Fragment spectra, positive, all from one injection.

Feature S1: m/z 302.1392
strong (>30%): 85.028 [C4H5O2+] 201.055 [C12H9O3+] 208.883 302.139 [precursor]
medium (5-30%): 135.044 [C8H7O2+] 194.941 202.058 206.888 226.894 243.159 280.868
weak (<5%): 60.081 143.049 [C10H7O+] 171.044 180.888 190.873 217.957 224.898
Interpretation: Ion formula C17H20NO4+; adduct and structure open. Class: Benzodioxoles. Elutes at 3.6 min.

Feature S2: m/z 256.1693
strong (>30%): 167.086 [C13H11+ (loss of C4H11NO)]
medium (5-30%): 168.089 195.102
weak (<5%): 196.106
Interpretation: Ion formula C17H22NO+; adduct and structure open. Class: Benzene and substituted derivatives. Elutes at 3.6 min.

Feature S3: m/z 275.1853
strong (>30%): 69.070 [C5H9+] 97.101 [C7H13+] 125.096 [C8H13O+] 171.102 [C9H15O3+] 189.112 [C9H17O4+ (loss of C5H10O)] 257.175 [C14H25O4+ (loss of H2O)]
medium (5-30%): 55.055 [C4H7+] 67.055 [C5H7+] 83.086 [C6H11+] 107.086 [C8H11+] 126.100 135.081 [C9H11O+] 153.091 172.105 190.116 221.154 [C14H21O2+ (loss of 3 H2O)] 239.164 [C14H23O3+ (loss of 2 H2O)] 258.178
weak (<5%): 69.034 [C4H5O+] 79.054 81.070 [C6H9+] 93.070 98.105 143.107 [C8H15O2+]
Interpretation: Likely formula C14H26O5 ([M+H]+, ion C14H27O5+). Class: Hydroxy acids and derivatives. Elutes at 3.9 min.
Chance of each structure for C14H26O5 [M+H]+: neopentyl glycol azelate, CC(C)(CO)COC(=O)CCCCCCCC(=O)O 0.30 | 9-(5-hydroxypentoxy)-9-oxononanoic acid, O=C(O)CCCCCCCC(=O)OCCCCCO 0.09 | something else 0.61

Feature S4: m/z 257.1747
strong (>30%): 69.070 [C5H9+] 97.101 [C7H13+] 125.096 [C8H13O+] 189.112 [C9H17O4+ (loss of C5H8)] 257.175 [precursor]
medium (5-30%): 55.055 [C4H7+] 67.055 [C5H7+] 81.070 [C6H9+] 83.086 [C6H11+] 107.086 [C8H11+] 126.100 135.081 [C9H11O+] 153.091 [C9H13O2+] 171.102 [C9H15O3+ (loss of C5H10O)] 221.154 [C14H21O2+ (loss of 2 H2O)] 239.164 [C14H23O3+ (loss of H2O)]
weak (<5%): 69.034 [C4H5O+] 70.074 79.054 [C6H7+] 93.070 [C7H9+] 98.105 109.065 143.107 [C8H15O2+] 172.105 190.116
Interpretation: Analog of Azelaic acid (O=C(O)CCCCCCCC(=O)O); mass difference +68.0626, +C5H8. Formula C14H24O4, [M+H]+. The link is tentative. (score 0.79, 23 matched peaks) Possibly an in-source product of S3. Elutes at 3.9 min.

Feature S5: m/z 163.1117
strong (>30%): 107.049 [C7H7O+ (loss of C4H8)] 135.081 [C9H11O+ (loss of C2H4)] 163.112 [precursor]
medium (5-30%): 108.053 136.084
Interpretation: Ion formula C11H15O+; adduct and structure open. Elutes at 3.9 min.
Chance of each structure for C11H16O2 [M+H-H2O]+: 1-(4-ethoxyphenyl)propan-1-ol, CCOc1ccc(C(O)CC)cc1 0.18 | something else 0.82

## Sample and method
Organism: Homo sapiens
Acquired on: Q Exactive
Study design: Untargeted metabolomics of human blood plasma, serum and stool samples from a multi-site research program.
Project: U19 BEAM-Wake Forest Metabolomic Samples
Tags: Serum, Plasma, Fecal
Accession: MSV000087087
